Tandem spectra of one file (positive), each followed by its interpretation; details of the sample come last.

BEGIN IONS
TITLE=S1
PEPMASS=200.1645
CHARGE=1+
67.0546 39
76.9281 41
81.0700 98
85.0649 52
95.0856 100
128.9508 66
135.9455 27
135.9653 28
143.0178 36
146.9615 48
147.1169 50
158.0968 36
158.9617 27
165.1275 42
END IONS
The ion is C11H22NO2+. Retention 164 s.
Chance of each structure for C11H21NO2 [M+H]+: 10-oxoundecanamide, CC(=O)CCCCCCCCC(N)=O: 0.13 | 11-oxoundecanamide, NC(=O)CCCCCCCCCC=O: 0.08 | something else: 0.79
Peak assignments: 165.1275: C11H17O+ (loss of H2O + NH3) | 147.1169: C11H15+ (loss of 2 H2O + NH3) | 95.0856: C7H11+ | 85.0649: C5H9O+ | 81.0700: C6H9+ | 67.0546: C5H7+

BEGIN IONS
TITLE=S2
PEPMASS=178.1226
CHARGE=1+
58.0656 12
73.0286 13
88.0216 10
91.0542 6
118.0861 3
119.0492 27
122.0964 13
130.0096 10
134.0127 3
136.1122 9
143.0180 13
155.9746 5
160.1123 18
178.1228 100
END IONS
Likely formula C11H15NO ([M+H]+, ion C11H16NO+). Retention 164 s.
Chance of each structure for C11H15NO [M+H]+: Mephedrone, CNC(C)C(=O)c1ccc(C)cc1: 0.24 | something else: 0.76
Peak assignments: 178.1228: C11H16NO+ (precursor) | 160.1123: C11H14N+ (loss of H2O) | 136.1122: C9H14N+ (loss of C2H2O) | 122.0964: C8H12N+ (loss of C3H4O) | 119.0492: C8H7O+ (loss of C3H9N) | 91.0542: C7H7+ (loss of C4H9NO) | 58.0656: C3H8N+

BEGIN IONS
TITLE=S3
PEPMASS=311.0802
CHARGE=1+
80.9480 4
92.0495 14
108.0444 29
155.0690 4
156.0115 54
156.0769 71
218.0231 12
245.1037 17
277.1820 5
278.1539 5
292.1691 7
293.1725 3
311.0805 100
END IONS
Neutral formula C12H14N4O4S ([M+H]+); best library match Sulfadimethoxine, SMILES COc1cc(NS(=O)(=O)c2ccc(N)cc2)nc(OC)n1. Ambiguous: Sulfadoxine (COc1ncnc(NS(=O)(=O)c2ccc(N)cc2)c1OC) fits too. Retention 165 s.
Peak assignments: 311.0805: C12H15N4O4S+ (precursor) | 245.1037: C12H13N4O2+ (loss of H2O2S) | 218.0231: C6H8N3O4S+ (loss of C6H7N) | 156.0769: C6H10N3O2+ | 156.0115: C6H6NO2S+ | 108.0444: C6H6NO+ | 92.0495: C6H6N+

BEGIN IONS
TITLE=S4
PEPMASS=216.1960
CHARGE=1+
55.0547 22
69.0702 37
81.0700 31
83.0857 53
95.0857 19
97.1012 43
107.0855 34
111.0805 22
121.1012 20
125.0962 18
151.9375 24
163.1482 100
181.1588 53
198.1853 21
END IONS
The ion is C12H26NO2+. Retention 171 s.
Peak assignments: 198.1853: C12H24NO+ (loss of H2O) | 181.1588: C12H21O+ (loss of H2O + NH3) | 163.1482: C12H19+ (loss of 2 H2O + NH3) | 121.1012: C9H13+ (loss of C3H13NO2) | 111.0805: C7H11O+ | 107.0855: C8H11+ | 97.1012: C7H13+ | 95.0857: C7H11+ | 83.0857: C6H11+ | 81.0700: C6H9+ | 69.0702: C5H9+ | 55.0547: C4H7+

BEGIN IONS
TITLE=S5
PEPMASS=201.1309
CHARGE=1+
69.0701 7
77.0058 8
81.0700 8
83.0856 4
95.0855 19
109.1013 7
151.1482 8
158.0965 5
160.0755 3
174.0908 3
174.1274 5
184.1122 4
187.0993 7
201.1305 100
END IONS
The ion is C11H21OS+. Retention 174 s.
Peak assignments: 201.1305: C11H21OS+ (precursor) | 151.1482: C11H19+ (loss of H2OS) | 109.1013: C8H13+ (loss of C3H8OS) | 95.0855: C7H11+ | 83.0856: C6H11+ | 81.0700: C6H9+ | 77.0058: C2H5OS+ | 69.0701: C5H9+

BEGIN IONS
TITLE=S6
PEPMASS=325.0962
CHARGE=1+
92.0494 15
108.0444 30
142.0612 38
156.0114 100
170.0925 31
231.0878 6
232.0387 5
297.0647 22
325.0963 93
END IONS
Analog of sulfacytine (CCn1ccc(NS(=O)(=O)c2ccc(N)cc2)nc1=O); mass difference +30.0106, +CH2O. That gives C13H16N4O4S ([M+H]+). The formula is firmer than the structure. Retention 175 s.
Peak assignments: 325.0963: C13H17N4O4S+ (precursor) | 170.0925: C7H12N3O2+ | 156.0114: C6H6NO2S+ | 142.0612: C5H8N3O2+ | 108.0444: C6H6NO+ | 92.0494: C6H6N+

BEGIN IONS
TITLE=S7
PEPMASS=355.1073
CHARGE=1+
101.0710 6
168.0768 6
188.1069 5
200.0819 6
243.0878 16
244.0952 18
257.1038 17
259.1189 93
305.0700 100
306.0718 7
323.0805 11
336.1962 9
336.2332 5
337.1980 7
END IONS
Likely formula C14H18N4O5S ([M+H]+, ion C14H19N4O5S+). Retention 177 s.
Peak assignments: 323.0805: C13H15N4O4S+ (loss of CH4O) | 305.0700: C13H13N4O3S+ (loss of CH6O2) | 259.1189: C13H15N4O2+ (loss of CH4O3S) | 257.1038: C13H13N4O2+ (loss of CH6O3S) | 244.0952: C12H12N4O2+• | 243.0878: C12H11N4O2+ | 200.0819: C11H10N3O+ | 188.1069: C12H14NO+ | 168.0768: C7H10N3O2+ | 101.0710: C4H9N2O+

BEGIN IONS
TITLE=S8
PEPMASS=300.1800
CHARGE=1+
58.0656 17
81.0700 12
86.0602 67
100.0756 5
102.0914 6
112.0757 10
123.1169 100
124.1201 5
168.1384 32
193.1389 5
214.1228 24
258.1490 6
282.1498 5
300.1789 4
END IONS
The ion is C15H26NO5+. Retention 180 s.
Peak assignments: 300.1789: C15H26NO5+ (precursor) | 214.1228: C14H16NO+ (loss of CH10O4) | 168.1384: C10H18NO+ | 123.1169: C9H15+ | 112.0757: C6H10NO+ | 102.0914: C5H12NO+ | 100.0756: C5H10NO+ | 86.0602: C4H8NO+ | 81.0700: C6H9+ | 58.0656: C3H8N+

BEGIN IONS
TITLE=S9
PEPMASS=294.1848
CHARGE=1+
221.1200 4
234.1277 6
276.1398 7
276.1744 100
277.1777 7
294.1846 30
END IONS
Tentative composition C20H24NO+. Retention 181 s.
Chance of each structure for C20H23NO [M+H]+: C=CC1(C)C=C2c3c[nH]c4cccc(c34)C(C)(C)C2CC1O: 0.19 | something else: 0.81
Peak assignments: 294.1846: C20H24NO+ (precursor) | 276.1744: C20H22N+ (loss of H2O) | 234.1277: C17H16N+ (loss of C3H8O)

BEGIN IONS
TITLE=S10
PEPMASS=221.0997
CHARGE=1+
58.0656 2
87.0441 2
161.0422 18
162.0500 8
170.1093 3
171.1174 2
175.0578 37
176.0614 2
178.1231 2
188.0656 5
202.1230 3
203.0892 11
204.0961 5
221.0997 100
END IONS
The ion is C13H17OS+. Retention 182 s.
Peak assignments: 221.0997: C13H17OS+ (precursor) | 204.0961: C13H16S+• | 203.0892: C13H15S+ (loss of H2O) | 188.0656: C12H12S+• | 175.0578: C11H11S+ (loss of C2H6O) | 171.1174: C13H15+ (loss of H2OS) | 162.0500: C10H10S+• | 161.0422: C10H9S+ (loss of C3H8O)

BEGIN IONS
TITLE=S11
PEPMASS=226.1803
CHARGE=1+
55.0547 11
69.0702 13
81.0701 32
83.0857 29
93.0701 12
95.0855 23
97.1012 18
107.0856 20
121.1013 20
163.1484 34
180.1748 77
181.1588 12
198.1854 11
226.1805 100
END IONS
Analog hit: FA 13:1;O2 | [M+H-H2O]+ | delta -0.9840 | +HN -O. Ion formula C13H24NO2+. Probably O replaced by NH (such as acid to amide); the site is not known. Treat the relationship as a lead only. Retention 182 s.
Peak assignments: 226.1805: C13H24NO2+ (precursor) | 181.1588: C12H21O+ (loss of CH3NO) | 180.1748: C12H22N+ (loss of CH2O2) | 163.1484: C12H19+ (loss of CH5NO2) | 121.1013: C9H13+ | 107.0856: C8H11+ | 97.1012: C7H13+ | 95.0855: C7H11+ | 93.0701: C7H9+ | 83.0857: C6H11+ | 81.0701: C6H9+ | 69.0702: C5H9+ | 55.0547: C4H7+

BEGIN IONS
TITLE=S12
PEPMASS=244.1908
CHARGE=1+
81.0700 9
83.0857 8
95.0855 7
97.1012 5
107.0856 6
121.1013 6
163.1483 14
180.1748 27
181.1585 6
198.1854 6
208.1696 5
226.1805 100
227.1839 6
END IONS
Likely formula C13H25NO3 ([M+H]+, ion C13H26NO3+). Retention 182 s.
Chance of each structure for C13H25NO3 [M+H]+: 13-amino-13-oxotridecanoic acid, NC(=O)CCCCCCCCCCCC(=O)O (in silico): 0.21 | something else: 0.79
Peak assignments: 226.1805: C13H24NO2+ (loss of H2O) | 208.1696: C13H22NO+ (loss of 2 H2O) | 198.1854: C12H24NO+ (loss of CH2O2) | 181.1585: C12H21O+ (loss of CH5NO2) | 180.1748: C12H22N+ (loss of CH2O2 + H2O) | 163.1483: C12H19+ (loss of CH7NO3) | 121.1013: C9H13+ | 107.0856: C8H11+ | 97.1012: C7H13+ | 95.0855: C7H11+ | 83.0857: C6H11+ | 81.0700: C6H9+

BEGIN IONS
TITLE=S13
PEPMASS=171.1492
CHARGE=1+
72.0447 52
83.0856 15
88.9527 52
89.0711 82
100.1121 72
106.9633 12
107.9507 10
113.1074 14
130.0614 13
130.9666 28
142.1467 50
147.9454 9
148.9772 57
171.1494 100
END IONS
Likely formula C9H18N2O ([M+H]+, ion C9H19N2O+). Retention 189 s.
Chance of each structure for C9H18N2O [M+H]+: 3-Cyclohexyl-1,1-dimethylurea, CN(C)C(=O)NC1CCCCC1: 0.33 | 1-Cyclohexyl-3-ethylurea, CCNC(=O)NC1CCCCC1: 0.04 | something else: 0.63
Peak assignments: 171.1494: C9H19N2O+ (precursor) | 113.1074: C6H13N2+ (loss of C3H6O) | 100.1121: C6H14N+ (loss of C3H5NO) | 89.0711: C3H9N2O+ (loss of C6H10) | 83.0856: C6H11+ (loss of C3H8N2O) | 72.0447: C3H6NO+ (loss of C6H13N)

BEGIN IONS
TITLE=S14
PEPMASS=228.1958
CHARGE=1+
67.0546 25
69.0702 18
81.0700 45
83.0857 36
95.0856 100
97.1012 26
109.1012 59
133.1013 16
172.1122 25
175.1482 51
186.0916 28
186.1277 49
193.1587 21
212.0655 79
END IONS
The ion is C13H26NO2+. Likely class: Fatty Acyls. Retention 194 s.
Peak assignments: 193.1587: C13H21O+ (loss of H2O + NH3) | 175.1482: C13H19+ (loss of 2 H2O + NH3) | 133.1013: C10H13+ (loss of C3H13NO2) | 109.1012: C8H13+ | 97.1012: C7H13+ | 95.0856: C7H11+ | 83.0857: C6H11+ | 81.0700: C6H9+ | 69.0702: C5H9+ | 67.0546: C5H7+

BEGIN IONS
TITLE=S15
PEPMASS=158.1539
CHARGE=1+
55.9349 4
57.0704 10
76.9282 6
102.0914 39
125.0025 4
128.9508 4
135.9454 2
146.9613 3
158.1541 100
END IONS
The ion is C9H20NO+. Retention 197 s.
Peak assignments: 158.1541: C9H20NO+ (precursor) | 102.0914: C5H12NO+ (loss of C4H8) | 57.0704: C4H9+

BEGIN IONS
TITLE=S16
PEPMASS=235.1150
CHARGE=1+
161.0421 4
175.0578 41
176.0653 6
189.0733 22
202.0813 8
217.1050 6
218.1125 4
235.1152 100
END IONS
The ion is C14H19OS+. Retention 197 s.
Peak assignments: 235.1152: C14H19OS+ (precursor) | 217.1050: C14H17S+ (loss of H2O) | 202.0813: C13H14S+• | 189.0733: C12H13S+ (loss of C2H6O) | 176.0653: C11H12S+• | 175.0578: C11H11S+ (loss of C3H8O) | 161.0421: C10H9S+ (loss of C4H10O)

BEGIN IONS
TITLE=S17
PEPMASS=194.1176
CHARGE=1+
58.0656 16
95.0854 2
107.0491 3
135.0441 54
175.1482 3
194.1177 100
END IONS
The ion is C11H16NO2+. Retention 199 s.
Chance of each structure for C11H16NO2 [M]+: (4-carboxyphenyl)methyl-trimethylazanium, C[N+](C)(C)Cc1ccc(C(=O)O)cc1: 0.30 | something else: 0.70
Peak assignments: 194.1177: C11H16NO2+ (precursor) | 135.0441: C8H7O2+ (loss of C3H9N) | 107.0491: C7H7O+ (loss of C4H9NO) | 95.0854: C7H11+ (loss of C4H5NO2) | 58.0656: C3H8N+

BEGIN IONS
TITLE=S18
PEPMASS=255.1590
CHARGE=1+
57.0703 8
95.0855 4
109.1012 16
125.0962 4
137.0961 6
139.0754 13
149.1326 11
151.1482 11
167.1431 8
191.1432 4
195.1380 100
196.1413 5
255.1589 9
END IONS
The ion is C14H23O4+. Retention 202 s.
Peak assignments: 255.1589: C14H23O4+ (precursor) | 195.1380: C12H19O2+ (loss of C2H4O2) | 191.1432: C13H19O+ (loss of CH2O2 + H2O) | 167.1431: C11H19O+ (loss of C3H4O3) | 151.1482: C11H19+ | 149.1326: C11H17+ | 139.0754: C8H11O2+ | 137.0961: C9H13O+ | 125.0962: C8H13O+ | 109.1012: C8H13+ | 95.0855: C7H11+ | 57.0703: C4H9+

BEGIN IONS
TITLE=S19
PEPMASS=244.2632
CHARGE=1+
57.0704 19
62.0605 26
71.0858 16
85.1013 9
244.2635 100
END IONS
The ion is C15H34NO+. Retention 212 s.
Peak assignments: 244.2635: C15H34NO+ (precursor) | 85.1013: C6H13+ | 71.0858: C5H11+ | 62.0605: C2H8NO+ | 57.0704: C4H9+

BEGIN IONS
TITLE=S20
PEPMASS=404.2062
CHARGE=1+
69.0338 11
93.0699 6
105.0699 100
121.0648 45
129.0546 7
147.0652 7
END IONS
Likely formula C22H26O6 ([M+NH4]+, ion C22H30NO6+). Retention 213 s.
Chance of each structure for C22H26O6 [M+NH4]+: Cc1ccc(C2OC3COC(c4ccc(C)cc4)OC3C(C(O)CO)O2)cc1: 0.47 | Cc1ccc(C2OCC(C(O)C(O)C3COC(c4ccc(C)cc4)O3)O2)cc1: 0.09 | Cc1ccccc1C1OC2COC(c3ccccc3C)OC2C(C(O)CO)O1: 0.04 | Cc1ccc(C2OCC(C3OC(c4ccc(C)cc4)OC3C(O)CO)O2)cc1: 0.03 | something else: 0.37
Peak assignments: 147.0652: C6H11O4+ | 129.0546: C6H9O3+ | 121.0648: C8H9O+ | 105.0699: C8H9+ | 93.0699: C7H9+ | 69.0338: C4H5O+

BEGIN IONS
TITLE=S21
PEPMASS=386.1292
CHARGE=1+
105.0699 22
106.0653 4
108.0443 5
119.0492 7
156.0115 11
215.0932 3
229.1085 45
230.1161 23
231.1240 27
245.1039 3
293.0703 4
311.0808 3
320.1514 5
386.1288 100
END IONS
Likely formula C18H19N5O3S ([M+H]+, ion C18H20N5O3S+). Retention 216 s.
Peak assignments: 386.1288: C18H20N5O3S+ (precursor) | 320.1514: C18H18N5O+ (loss of H2O2S) | 293.0703: C12H13N4O3S+ (loss of C6H7N) | 245.1039: C12H13N4O2+ | 231.1240: C12H15N4O+ | 230.1161: C12H14N4O+• | 229.1085: C12H13N4O+ | 215.0932: C11H11N4O+ | 156.0115: C6H6NO2S+ | 119.0492: C8H7O+ | 108.0443: C6H6NO+ | 106.0653: C7H8N+ | 105.0699: C8H9+

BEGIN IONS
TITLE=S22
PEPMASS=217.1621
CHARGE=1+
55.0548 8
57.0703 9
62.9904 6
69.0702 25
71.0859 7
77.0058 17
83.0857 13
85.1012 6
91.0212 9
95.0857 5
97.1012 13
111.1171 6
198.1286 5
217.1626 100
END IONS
Likely formula C12H24OS ([M+H]+, ion C12H25OS+). Retention 220 s.
Chance of each structure for C12H24OS [M+H]+: CCCCCCCCCCCC=S=O (in silico): 0.10 | something else: 0.90
Peak assignments: 217.1626: C12H25OS+ (precursor) | 111.1171: C8H15+ | 97.1012: C7H13+ | 95.0857: C7H11+ | 91.0212: C3H7OS+ | 85.1012: C6H13+ | 83.0857: C6H11+ | 77.0058: C2H5OS+ | 71.0859: C5H11+ | 69.0702: C5H9+ | 62.9904: CH3OS+ | 57.0703: C4H9+ | 55.0548: C4H7+

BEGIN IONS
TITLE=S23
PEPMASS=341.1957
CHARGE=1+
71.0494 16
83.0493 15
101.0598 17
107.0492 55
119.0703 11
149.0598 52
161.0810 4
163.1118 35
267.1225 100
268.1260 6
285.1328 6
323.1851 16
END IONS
The ion is C18H29O6+. Likely class: Benzene and substituted derivatives. Retention 221 s.
Peak assignments: 323.1851: C18H27O5+ (loss of H2O) | 285.1328: C14H21O6+ (loss of C4H8) | 267.1225: C14H19O5+ (loss of C4H10O) | 163.1118: C11H15O+ | 161.0810: C7H13O4+ | 149.0598: C9H9O2+ | 119.0703: C5H11O3+ | 107.0492: C7H7O+ | 101.0598: C5H9O2+ | 83.0493: C5H7O+ | 71.0494: C4H7O+

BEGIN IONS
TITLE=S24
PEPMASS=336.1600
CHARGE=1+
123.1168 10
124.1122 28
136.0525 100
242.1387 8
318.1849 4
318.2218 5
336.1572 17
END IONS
Formula only (level 4): C21H21NO3, [M+H]+. Retention 225 s.
Peak assignments: 336.1572: C21H22NO3+ (precursor) | 136.0525: C8H8O2+• | 124.1122: C8H14N+ | 123.1168: C9H15+

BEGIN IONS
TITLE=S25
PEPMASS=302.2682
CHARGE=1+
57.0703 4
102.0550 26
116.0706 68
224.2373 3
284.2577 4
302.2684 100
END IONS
The ion is C17H36NO3+. Retention 227 s.
Peak assignments: 302.2684: C17H36NO3+ (precursor) | 284.2577: C17H34NO2+ (loss of H2O) | 224.2373: C15H30N+ (loss of C2H6O3) | 116.0706: C5H10NO2+ | 102.0550: C4H8NO2+ | 57.0703: C4H9+

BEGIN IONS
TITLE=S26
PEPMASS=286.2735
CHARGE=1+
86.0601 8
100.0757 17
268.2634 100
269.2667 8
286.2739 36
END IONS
Likely formula C17H35NO2 ([M+H]+, ion C17H36NO2+). Retention 228 s.
Peak assignments: 286.2739: C17H36NO2+ (precursor) | 268.2634: C17H34NO+ (loss of H2O) | 100.0757: C5H10NO+ | 86.0601: C4H8NO+

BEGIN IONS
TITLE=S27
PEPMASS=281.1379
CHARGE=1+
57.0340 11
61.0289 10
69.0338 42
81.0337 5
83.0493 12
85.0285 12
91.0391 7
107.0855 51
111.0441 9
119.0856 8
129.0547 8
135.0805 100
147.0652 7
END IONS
The ion is C15H21O5+. Retention 230 s.
Chance of each structure for C15H22O6 [M+H-H2O]+: Cc1ccc(C2OC(CO)C(O)C(C(O)CO)O2)cc1C: 0.27 | Cc1ccc(C2OCC(O)C(C(O)C(O)CO)O2)cc1C: 0.09 | Cc1ccc(C2OCC(O)C(C(O)C(O)CO)O2)c(C)c1: 0.07 | something else: 0.57
Peak assignments: 147.0652: C6H11O4+ | 135.0805: C9H11O+ | 129.0547: C6H9O3+ | 119.0856: C9H11+ | 111.0441: C6H7O2+ | 107.0855: C8H11+ | 91.0391: C3H7O3+ | 85.0285: C4H5O2+ | 83.0493: C5H7O+ | 81.0337: C5H5O+ | 69.0338: C4H5O+ | 61.0289: C2H5O2+ | 57.0340: C3H5O+

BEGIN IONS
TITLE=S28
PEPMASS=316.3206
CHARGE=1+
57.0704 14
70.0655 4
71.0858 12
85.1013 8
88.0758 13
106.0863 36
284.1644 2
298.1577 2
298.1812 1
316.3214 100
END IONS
The ion is C19H42NO2+. Retention 233 s.
Peak assignments: 316.3214: C19H42NO2+ (precursor) | 85.1013: C6H13+ | 71.0858: C5H11+ | 57.0704: C4H9+

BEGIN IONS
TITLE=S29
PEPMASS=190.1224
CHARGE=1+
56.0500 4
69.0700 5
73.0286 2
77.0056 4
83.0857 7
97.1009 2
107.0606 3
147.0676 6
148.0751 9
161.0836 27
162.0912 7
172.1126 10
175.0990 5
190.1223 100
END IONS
The ion is C12H16NO+. Retention 240 s.
Peak assignments: 190.1223: C12H16NO+ (precursor) | 175.0990: C11H13NO+• | 172.1126: C12H14N+ (loss of H2O) | 162.0912: C10H12NO+ (loss of C2H4) | 161.0836: C10H11NO+• | 148.0751: C9H10NO+ (loss of C3H6) | 147.0676: C9H9NO+• | 97.1009: C7H13+ (loss of C5H3NO) | 83.0857: C6H11+ | 69.0700: C5H9+ | 56.0500: C3H6N+

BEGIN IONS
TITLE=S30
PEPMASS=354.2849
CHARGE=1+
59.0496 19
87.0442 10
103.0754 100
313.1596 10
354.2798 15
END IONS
Likely formula C17H36O6 ([M+NH4]+, ion C17H40NO6+). Likely class: Organooxygen compounds. Retention 241 s.
Chance of each structure for C17H36O6 [M+NH4]+: CCCCOCCOCCOCOCCOCCOCCCC: 0.42 | something else: 0.58
Peak assignments: 103.0754: C5H11O2+ | 87.0442: C4H7O2+ | 59.0496: C3H7O+

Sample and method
Source given for the study: environmental samples
Instrument: Q Exactive
Preparation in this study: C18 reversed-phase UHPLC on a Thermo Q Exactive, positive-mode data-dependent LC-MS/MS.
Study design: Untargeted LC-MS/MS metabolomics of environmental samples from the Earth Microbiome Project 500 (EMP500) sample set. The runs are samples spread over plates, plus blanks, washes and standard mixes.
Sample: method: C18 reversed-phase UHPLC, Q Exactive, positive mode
Dataset: EMP 500 Metabolomics
Keywords: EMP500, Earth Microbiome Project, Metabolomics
